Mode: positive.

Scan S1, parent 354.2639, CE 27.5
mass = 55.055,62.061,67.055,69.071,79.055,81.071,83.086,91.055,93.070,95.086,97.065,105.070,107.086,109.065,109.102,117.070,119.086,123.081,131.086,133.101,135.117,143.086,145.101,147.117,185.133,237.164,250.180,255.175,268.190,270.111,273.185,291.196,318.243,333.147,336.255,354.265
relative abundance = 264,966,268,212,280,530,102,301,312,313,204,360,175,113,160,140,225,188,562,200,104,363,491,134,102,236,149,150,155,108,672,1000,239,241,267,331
label = C4H7+,C2H8NO+,C5H7+,C5H9+,C6H7+,C6H9+,C6H11+,C7H7+,C7H9+,C7H11+,C6H9O+,C8H9+,C8H11+,C7H9O+,C8H13+,C9H9+,C9H11+,C8H11O+,C10H11+,C10H13+,C10H15+,C11H11+,C11H13+,C11H15+,C14H17+ (C6H19NO4 lost),C18H21+ (C2H15NO4 lost),C15H24NO2+ (C5H12O2 lost),C18H23O+ (C2H13NO3 lost),-,-,-,C18H27O3+ (C2H9NO lost),C20H32NO2+ (2 H2O lost),-,C20H34NO3+ (H2O lost),C20H36NO4+ precursor
Annotation: The ion is C20H36NO4+.

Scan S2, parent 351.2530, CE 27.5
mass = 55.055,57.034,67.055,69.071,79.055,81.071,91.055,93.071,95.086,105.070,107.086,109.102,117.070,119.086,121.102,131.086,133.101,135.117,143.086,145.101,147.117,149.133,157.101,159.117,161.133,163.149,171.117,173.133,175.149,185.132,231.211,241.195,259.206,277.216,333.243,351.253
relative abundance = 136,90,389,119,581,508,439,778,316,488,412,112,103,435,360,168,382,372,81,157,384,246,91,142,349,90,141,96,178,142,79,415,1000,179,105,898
label = C4H7+,C3H5O+,C5H7+,C5H9+,C6H7+,C6H9+,C7H7+,C7H9+,C7H11+,C8H9+,C8H11+,C8H13+,C9H9+,C9H11+,C9H13+,C10H11+,C10H13+,C10H15+,C11H11+,C11H13+,C11H15+,C11H17+,C12H13+ (C9H22O4 lost),C12H15+ (C9H20O4 lost),C12H17+ (C9H18O4 lost),C12H19+ (C9H16O4 lost),C13H15+ (C8H20O4 lost),C13H17+ (C8H18O4 lost),C13H19+ (C8H16O4 lost),C14H17+ (C7H18O4 lost),C17H27+ (C4H8O4 lost),C18H25+ (C3H10O4 lost),C18H27O+ (C3H8O3 lost),-,C21H33O3+ (H2O lost),C21H35O4+ precursor
Annotation: The ion is C21H35O4+.

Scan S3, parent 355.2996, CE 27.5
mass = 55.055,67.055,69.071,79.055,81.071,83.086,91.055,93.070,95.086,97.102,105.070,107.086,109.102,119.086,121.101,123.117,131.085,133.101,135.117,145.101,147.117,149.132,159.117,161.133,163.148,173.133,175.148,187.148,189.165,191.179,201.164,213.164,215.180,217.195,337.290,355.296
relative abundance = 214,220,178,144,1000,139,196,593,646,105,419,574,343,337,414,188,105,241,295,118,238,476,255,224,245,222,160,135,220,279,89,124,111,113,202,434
label = -,C5H7+,C5H9+,C6H7+,C6H9+,C6H11+,C7H7+,C7H9+,C7H11+,-,C8H9+,C8H11+,C8H13+,C9H11+,C9H13+,C9H15+,C10H11+,C10H13+,C10H15+,C11H13+,C11H15+,C11H17+,C12H15+ (C13H24O lost),C12H17+ (C13H22O lost),C12H19+ (C13H20O lost),C13H17+ (C12H22O lost),C13H19+ (C12H20O lost),C14H19+ (C11H20O lost),C14H21+ (C11H18O lost),C14H23+ (C11H16O lost),C15H21+ (C10H18O lost),C16H21+ (C9H18O lost),C16H23+ (C9H16O lost),C16H25+ (C9H14O lost),C25H37+ (H2O lost),-
Annotation: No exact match. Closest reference: a known compound, CC(C=O)=CCCC(C)C1CCC(C)C12CC=C(C)C(O)C2 ([M+H-H2O]+ 287.2369), shifted by +68.0626 (+C5H8). Ion formula C25H39O+. The formula is firmer than the structure. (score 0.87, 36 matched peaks).

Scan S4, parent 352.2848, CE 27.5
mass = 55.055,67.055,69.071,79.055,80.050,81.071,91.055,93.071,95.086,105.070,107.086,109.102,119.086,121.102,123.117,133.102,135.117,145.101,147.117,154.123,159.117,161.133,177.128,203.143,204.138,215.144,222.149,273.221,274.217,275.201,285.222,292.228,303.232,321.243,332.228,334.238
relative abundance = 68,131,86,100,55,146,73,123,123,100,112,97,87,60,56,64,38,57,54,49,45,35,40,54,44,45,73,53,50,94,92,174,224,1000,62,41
label = C4H7+,C5H7+,C5H9+,C6H7+,C5H6N+,C6H9+,C7H7+,C7H9+,C7H11+,C8H9+,C8H11+,C8H13+,C9H11+,C9H13+,C9H15+,C10H13+,-,C11H13+,C11H15+,C9H16NO+ (C12H22O2 lost),C12H15+ (C9H23NO3 lost),-,C12H17O+ (C9H21NO2 lost),-,-,-,C13H20NO2+ (C8H18O lost),-,C18H28NO+ (C3H10O2 lost),C18H27O2+ (C3H11NO lost),C20H29O+ (CH9NO2 lost),C18H30NO2+ (C3H8O lost),C20H31O2+ (CH7NO lost),C20H33O3+ (CH5N lost),-,-
Annotation: The ion is C21H38NO3+.

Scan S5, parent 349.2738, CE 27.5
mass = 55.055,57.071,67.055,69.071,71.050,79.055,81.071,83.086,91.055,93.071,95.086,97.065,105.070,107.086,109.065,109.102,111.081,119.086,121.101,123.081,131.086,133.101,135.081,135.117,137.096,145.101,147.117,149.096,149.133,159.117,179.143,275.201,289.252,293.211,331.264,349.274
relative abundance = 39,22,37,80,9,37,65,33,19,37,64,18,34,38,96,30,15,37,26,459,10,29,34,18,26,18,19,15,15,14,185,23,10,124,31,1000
label = C4H7+,C4H9+,C5H7+,C5H9+,-,C6H7+,C6H9+,C6H11+,C7H7+,C7H9+,C7H11+,C6H9O+,C8H9+,C8H11+,C7H9O+,C8H13+,C7H11O+,C9H11+,C9H13+,C8H11O+,C10H11+,C10H13+,C9H11O+,C10H15+,C9H13O+,C11H13+,C11H15+,C10H13O+,C11H17+,C12H15+ (C10H22O3 lost),C12H19O+ (C10H18O2 lost),-,-,-,-,C22H37O3+ precursor
Annotation: Level 3: related to FA 18:3 ethyl ester, with +C2H2O (+42.0106 Da). Likely C22H36O3, observed as [M+H]+. The link is tentative. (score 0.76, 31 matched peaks).

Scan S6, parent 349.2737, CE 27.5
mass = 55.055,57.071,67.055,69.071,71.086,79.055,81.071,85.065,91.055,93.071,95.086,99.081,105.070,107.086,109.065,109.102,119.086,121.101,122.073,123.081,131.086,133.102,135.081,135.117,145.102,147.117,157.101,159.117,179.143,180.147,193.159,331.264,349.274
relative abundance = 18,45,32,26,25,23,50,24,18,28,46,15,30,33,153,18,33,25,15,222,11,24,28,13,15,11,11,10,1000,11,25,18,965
label = -,C4H9+,-,-,-,-,C6H9+,-,-,-,C7H11+,-,-,-,C7H9O+,-,-,-,-,C8H11O+,-,-,-,-,-,-,-,-,C12H19O+ (C10H18O2 lost),-,-,-,C22H37O3+ precursor
Annotation: The ion is C22H37O3+. Class: Fatty Acyls.

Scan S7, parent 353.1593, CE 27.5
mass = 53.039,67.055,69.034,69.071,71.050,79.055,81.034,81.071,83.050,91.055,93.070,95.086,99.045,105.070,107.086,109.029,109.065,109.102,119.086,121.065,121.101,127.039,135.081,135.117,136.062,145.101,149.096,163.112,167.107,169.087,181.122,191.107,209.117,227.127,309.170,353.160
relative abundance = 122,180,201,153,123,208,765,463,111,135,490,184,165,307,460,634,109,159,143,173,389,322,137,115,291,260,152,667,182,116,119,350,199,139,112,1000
label = C4H5+,C5H7+,C4H5O+,C5H9+,C4H7O+,C6H7+,C5H5O+,C6H9+,C5H7O+,C7H7+,C7H9+,C7H11+,C5H7O2+,C8H9+,C8H11+,C6H5O2+,C7H9O+,C8H13+,C9H11+,C8H9O+,C9H13+,C6H7O3+,C9H11O+,C10H15+,-,C11H13+,C10H13O+,C11H15O+ (C7H10O6 lost),C10H15O2+ (C8H10O5 lost),C9H13O3+ (C9H12O4 lost),C11H17O2+ (C7H8O5 lost),C12H15O2+ (C6H10O5 lost),C12H17O3+ (C6H8O4 lost),-,C17H25O5+ (CO2 lost),C18H25O7+ precursor
Annotation: Ion C18H25O7+, likely [M+H]+ of C18H24O7; structure open.

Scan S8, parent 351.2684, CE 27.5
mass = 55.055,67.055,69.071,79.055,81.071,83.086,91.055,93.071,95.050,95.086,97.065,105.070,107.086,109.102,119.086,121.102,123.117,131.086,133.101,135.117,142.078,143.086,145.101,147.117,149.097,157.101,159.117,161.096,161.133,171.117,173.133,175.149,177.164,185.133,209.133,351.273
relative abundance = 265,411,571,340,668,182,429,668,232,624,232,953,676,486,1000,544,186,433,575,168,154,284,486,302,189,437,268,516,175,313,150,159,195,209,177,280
label = C4H7+,C5H7+,C5H9+,C6H7+,C6H9+,C6H11+,C7H7+,C7H9+,C6H7O+,C7H11+,C6H9O+,C8H9+,C8H11+,C8H13+,C9H11+,C9H13+,C9H15+,C10H11+,C10H13+,C10H15+,C11H10+•,C11H11+,C11H13+,C11H15+,C10H13O+,C12H13+ (C13H22O lost),C12H15+ (C13H20O lost),C11H13O+ (C14H22 lost),C12H17+ (C13H18O lost),C13H15+ (C12H20O lost),C13H17+ (C12H18O lost),C13H19+ (C12H16O lost),C13H21+ (C12H14O lost),C14H17+ (C11H18O lost),C16H17+ (C9H18O lost),C25H35O+ precursor
Annotation: The ion is C25H35O+. Class: Prenol lipids.

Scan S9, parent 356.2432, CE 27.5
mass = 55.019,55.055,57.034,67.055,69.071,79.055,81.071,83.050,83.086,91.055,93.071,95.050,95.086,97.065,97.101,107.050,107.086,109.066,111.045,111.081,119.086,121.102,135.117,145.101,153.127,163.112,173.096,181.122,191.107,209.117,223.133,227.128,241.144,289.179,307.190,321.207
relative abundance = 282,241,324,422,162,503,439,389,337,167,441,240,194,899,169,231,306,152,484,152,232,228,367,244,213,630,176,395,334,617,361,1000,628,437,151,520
label = C3H3O+,C4H7+,C3H5O+,C5H7+,C5H9+,C6H7+,C6H9+,C5H7O+,C6H11+,C7H7+,C7H9+,C6H7O+,C7H11+,C6H9O+,C7H13+,C7H7O+,C8H11+,C7H9O+,C6H7O2+,C7H11O+,C9H11+,C9H13+,C10H15+,C11H13+,C10H17O+,C11H15O+ (C8H19NO4 lost),C12H13O+ (C7H21NO4 lost),C11H17O2+ (C8H17NO3 lost),C12H15O2+ (C7H19NO3 lost),C12H17O3+ (C7H17NO2 lost),C13H19O3+ (C6H15NO2 lost),C12H19O4+ (C7H15NO lost),C13H21O4+ (C6H13NO lost),-,-,C19H29O4+ (H2O + NH3 lost)
Annotation: Ion C19H34NO5+, likely [M+NH4]+ of C19H30O5; structure open.

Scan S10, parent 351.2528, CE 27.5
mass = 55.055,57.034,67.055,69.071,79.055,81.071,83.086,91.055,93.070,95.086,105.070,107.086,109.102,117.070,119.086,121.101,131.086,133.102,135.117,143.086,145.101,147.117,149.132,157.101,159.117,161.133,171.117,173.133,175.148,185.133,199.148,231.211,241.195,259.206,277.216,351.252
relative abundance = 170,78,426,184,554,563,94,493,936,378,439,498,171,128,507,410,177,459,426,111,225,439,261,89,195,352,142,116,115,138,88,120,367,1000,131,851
label = C4H7+,C3H5O+,C5H7+,C5H9+,C6H7+,C6H9+,C6H11+,C7H7+,C7H9+,C7H11+,C8H9+,C8H11+,C8H13+,C9H9+,C9H11+,C9H13+,C10H11+,C10H13+,C10H15+,C11H11+,C11H13+,C11H15+,C11H17+,C12H13+ (C9H22O4 lost),C12H15+ (C9H20O4 lost),C12H17+ (C9H18O4 lost),C13H15+ (C8H20O4 lost),C13H17+ (C8H18O4 lost),C13H19+ (C8H16O4 lost),C14H17+ (C7H18O4 lost),-,C17H27+ (C4H8O4 lost),C18H25+ (C3H10O4 lost),C18H27O+ (C3H8O3 lost),-,C21H35O4+ precursor
Annotation: Level 3: related to MG 18:3, with -H2 (-2.0157 Da). Ion C21H35O4+, neutral C21H34O4. Probably two fewer hydrogens (one more ring or double bond); the site is not known. The scaffold is a hypothesis. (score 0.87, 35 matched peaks).

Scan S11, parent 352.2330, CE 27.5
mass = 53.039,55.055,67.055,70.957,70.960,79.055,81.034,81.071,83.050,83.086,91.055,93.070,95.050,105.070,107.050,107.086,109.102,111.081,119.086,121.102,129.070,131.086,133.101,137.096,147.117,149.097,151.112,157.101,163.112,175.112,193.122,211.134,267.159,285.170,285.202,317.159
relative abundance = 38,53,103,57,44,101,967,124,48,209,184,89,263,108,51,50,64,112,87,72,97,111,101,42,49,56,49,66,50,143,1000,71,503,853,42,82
label = -,C4H7+,C5H7+,-,-,C6H7+,C5H5O+,C6H9+,C5H7O+,C6H11+,C7H7+,C7H9+,C6H7O+,C8H9+,C7H7O+,C8H11+,C8H13+,C7H11O+,C9H11+,C9H13+,C10H9+,C10H11+,C10H13+,C9H13O+,C11H15+,C10H13O+,C10H15O+,C12H13+ (C4H21NO7 lost),C11H15O+ (C5H19NO6 lost),C12H15O+ (C4H19NO6 lost),C12H17O2+ (C4H17NO5 lost),-,C15H23O4+ (CH11NO3 lost),C15H25O5+ (CH9NO2 lost),-,-
Annotation: Ion C16H34NO7+, likely [M+NH4]+ of C16H30O7; structure open.

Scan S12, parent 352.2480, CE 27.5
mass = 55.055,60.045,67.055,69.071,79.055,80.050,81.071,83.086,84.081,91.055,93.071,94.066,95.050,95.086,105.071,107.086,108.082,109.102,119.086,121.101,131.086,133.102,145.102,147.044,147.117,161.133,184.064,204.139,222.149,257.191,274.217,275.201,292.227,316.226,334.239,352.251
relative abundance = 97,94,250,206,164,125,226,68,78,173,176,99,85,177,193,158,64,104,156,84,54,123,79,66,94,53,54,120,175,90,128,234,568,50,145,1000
label = C4H7+,C2H6NO+,C5H7+,C5H9+,C6H7+,C5H6N+,C6H9+,C6H11+,C5H10N+,C7H7+,C7H9+,C6H8N+,C6H7O+,C7H11+,C8H9+,C8H11+,C7H10N+,C8H13+,C9H11+,C9H13+,C10H11+,C10H13+,C11H13+,C9H7O2+,C11H15+,C12H17+ (C8H17NO4 lost),-,C13H18NO+ (C7H16O3 lost),C13H20NO2+ (C7H14O2 lost),C18H25O+ (C2H9NO3 lost),C18H28NO+ (C2H6O3 lost),-,C18H30NO2+ (C2H4O2 lost),-,C20H32NO3+ (H2O lost),C20H34NO4+ precursor
Annotation: The ion is C20H34NO4+.

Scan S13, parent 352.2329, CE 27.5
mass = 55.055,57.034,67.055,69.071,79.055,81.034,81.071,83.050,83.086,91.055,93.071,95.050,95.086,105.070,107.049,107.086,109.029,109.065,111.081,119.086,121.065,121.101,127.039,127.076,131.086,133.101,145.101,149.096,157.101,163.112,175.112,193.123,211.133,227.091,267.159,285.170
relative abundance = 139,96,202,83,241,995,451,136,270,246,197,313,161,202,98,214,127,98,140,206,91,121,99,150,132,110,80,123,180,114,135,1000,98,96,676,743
label = C4H7+,C3H5O+,C5H7+,C5H9+,C6H7+,C5H5O+,C6H9+,C5H7O+,C6H11+,C7H7+,C7H9+,C6H7O+,C7H11+,C8H9+,C7H7O+,C8H11+,C6H5O2+,C7H9O+,C7H11O+,C9H11+,C8H9O+,C9H13+,C6H7O3+,C7H11O2+,C10H11+,C10H13+,C11H13+,C10H13O+,C12H13+ (C4H21NO7 lost),C11H15O+ (C5H19NO6 lost),C12H15O+ (C4H19NO6 lost),C12H17O2+ (C4H17NO5 lost),-,-,C15H23O4+ (CH11NO3 lost),C15H25O5+ (CH9NO2 lost)
Annotation: Ion C16H34NO7+, likely [M+NH4]+ of C16H30O7; structure open.

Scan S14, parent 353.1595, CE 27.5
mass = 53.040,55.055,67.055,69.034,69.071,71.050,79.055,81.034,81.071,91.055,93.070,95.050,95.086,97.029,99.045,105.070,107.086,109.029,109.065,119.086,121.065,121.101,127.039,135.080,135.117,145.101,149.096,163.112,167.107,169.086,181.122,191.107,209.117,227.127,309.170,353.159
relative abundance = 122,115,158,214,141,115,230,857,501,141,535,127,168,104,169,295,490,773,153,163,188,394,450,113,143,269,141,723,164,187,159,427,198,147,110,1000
label = C4H5+,C4H7+,C5H7+,C4H5O+,C5H9+,C4H7O+,C6H7+,C5H5O+,C6H9+,C7H7+,C7H9+,C6H7O+,C7H11+,C5H5O2+,C5H7O2+,C8H9+,C8H11+,C6H5O2+,C7H9O+,C9H11+,C8H9O+,C9H13+,C6H7O3+,C9H11O+,C10H15+,C11H13+,C10H13O+,C11H15O+ (C7H10O6 lost),C10H15O2+ (C8H10O5 lost),C9H13O3+ (C9H12O4 lost),C11H17O2+ (C7H8O5 lost),C12H15O2+ (C6H10O5 lost),-,-,C17H25O5+ (CO2 lost),C18H25O7+ precursor
Annotation: Ion C18H25O7+, likely [M+H]+ of C18H24O7; structure open.

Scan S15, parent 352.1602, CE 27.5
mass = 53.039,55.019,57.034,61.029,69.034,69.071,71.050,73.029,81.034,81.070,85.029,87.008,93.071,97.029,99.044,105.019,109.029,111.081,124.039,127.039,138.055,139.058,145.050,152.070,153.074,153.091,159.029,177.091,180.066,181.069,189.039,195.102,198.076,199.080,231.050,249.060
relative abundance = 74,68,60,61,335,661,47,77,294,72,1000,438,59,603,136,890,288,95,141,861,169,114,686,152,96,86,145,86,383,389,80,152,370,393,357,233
label = C4H5+,C3H3O+,C3H5O+,C2H5O2+,C4H5O+,C5H9+,C4H7O+,C3H5O2+,C5H5O+,C6H9+,C4H5O2+,C3H3O3+,C7H9+,C5H5O2+,C5H7O2+,C3H5O4+,C6H5O2+,C7H11O+,-,C6H7O3+,-,-,C6H9O4+,C8H10NO2+,-,C9H13O2+ (C5H13NO7 lost),C6H7O5+ (C8H19NO4 lost),C11H13O2+ (C3H13NO7 lost),C9H10NO3+ (C5H16O6 lost),-,C7H9O6+ (C7H17NO3 lost),C11H15O3+ (C3H11NO6 lost),-,-,-,C9H13O8+ (C5H13NO lost)
Annotation: The ion is C14H26NO9+.

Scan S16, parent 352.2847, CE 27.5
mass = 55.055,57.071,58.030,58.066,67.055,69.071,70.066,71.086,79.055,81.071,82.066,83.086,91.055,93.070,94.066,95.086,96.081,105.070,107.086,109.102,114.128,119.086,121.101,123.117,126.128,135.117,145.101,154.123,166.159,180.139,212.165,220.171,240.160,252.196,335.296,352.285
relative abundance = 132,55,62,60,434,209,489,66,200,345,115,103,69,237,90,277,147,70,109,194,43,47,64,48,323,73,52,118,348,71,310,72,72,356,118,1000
label = C4H7+,C4H9+,C2H4NO+,C3H8N+,C5H7+,C5H9+,C4H8N+,C5H11+,C6H7+,C6H9+,C5H8N+,C6H11+,C7H7+,C7H9+,C6H8N+,C7H11+,C6H10N+,C8H9+,C8H11+,C8H13+,C7H16N+,C9H11+,C9H13+,C9H15+,C8H16N+,C10H15+,C11H13+,C9H16NO+ (C12H22O2 lost),C11H20N+ (C10H18O3 lost),C11H18NO+ (C10H20O2 lost),C12H22NO2+ (C9H16O lost),C14H22NO+ (C7H16O2 lost),C13H22NO3+ (C8H16 lost),C15H26NO2+ (C6H12O lost),-,C21H38NO3+ precursor
Annotation: The ion is C21H38NO3+.

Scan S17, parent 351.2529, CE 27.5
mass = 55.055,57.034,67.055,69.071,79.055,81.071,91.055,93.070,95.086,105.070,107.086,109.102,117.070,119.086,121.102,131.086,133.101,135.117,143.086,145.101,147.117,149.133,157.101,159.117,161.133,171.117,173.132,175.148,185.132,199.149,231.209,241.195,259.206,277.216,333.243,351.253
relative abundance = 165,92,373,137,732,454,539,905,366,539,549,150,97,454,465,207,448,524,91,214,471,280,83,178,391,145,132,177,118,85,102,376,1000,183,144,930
label = C4H7+,C3H5O+,C5H7+,C5H9+,C6H7+,C6H9+,C7H7+,C7H9+,C7H11+,C8H9+,C8H11+,C8H13+,C9H9+,C9H11+,C9H13+,C10H11+,C10H13+,C10H15+,C11H11+,C11H13+,C11H15+,C11H17+,C12H13+ (C9H22O4 lost),C12H15+ (C9H20O4 lost),C12H17+ (C9H18O4 lost),C13H15+ (C8H20O4 lost),C13H17+ (C8H18O4 lost),C13H19+ (C8H16O4 lost),C14H17+ (C7H18O4 lost),-,-,C18H25+ (C3H10O4 lost),C18H27O+ (C3H8O3 lost),C18H29O2+ (C3H6O2 lost),C21H33O3+ (H2O lost),C21H35O4+ precursor
Annotation: The ion is C21H35O4+.

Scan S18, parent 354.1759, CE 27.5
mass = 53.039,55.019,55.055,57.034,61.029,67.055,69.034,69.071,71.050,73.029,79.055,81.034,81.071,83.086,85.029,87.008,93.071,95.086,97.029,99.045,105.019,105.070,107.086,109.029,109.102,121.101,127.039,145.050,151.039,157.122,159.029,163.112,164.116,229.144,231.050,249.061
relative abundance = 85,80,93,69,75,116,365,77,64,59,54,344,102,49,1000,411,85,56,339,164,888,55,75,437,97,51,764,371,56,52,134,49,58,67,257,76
label = C4H5+,C3H3O+,C4H7+,C3H5O+,C2H5O2+,C5H7+,C4H5O+,C5H9+,C4H7O+,C3H5O2+,C6H7+,C5H5O+,C6H9+,C6H11+,C4H5O2+,C3H3O3+,C7H9+,C7H11+,C5H5O2+,C5H7O2+,C3H5O4+,C8H9+,C8H11+,C6H5O2+,C8H13+,C9H13+,C6H7O3+,C6H9O4+,C8H7O3+,C9H17O2+ (C5H11NO7 lost),C6H7O5+ (C8H21NO4 lost),C11H15O+ (C3H13NO8 lost),-,C12H21O4+ (C2H7NO5 lost),-,-
Annotation: Ion C14H28NO9+, likely [M+NH4]+ of C14H24O9; structure open. Class: Fatty Acyls.
Chance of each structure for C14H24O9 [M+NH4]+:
CC(C)CCOC1OC(COC(=O)CC(=O)O)C(O)C(O)C1O (in silico) 0.07
CCCCCOC1OC(COC(=O)CC(=O)O)C(O)C(O)C1O (in silico) 0.05
not listed 0.88

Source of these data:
Species named by the depositors: Canna indica
Mass spectrometer: Q Exactive
Study: Reference metabolome of Canna indica, several tissues, redundant spectra removed
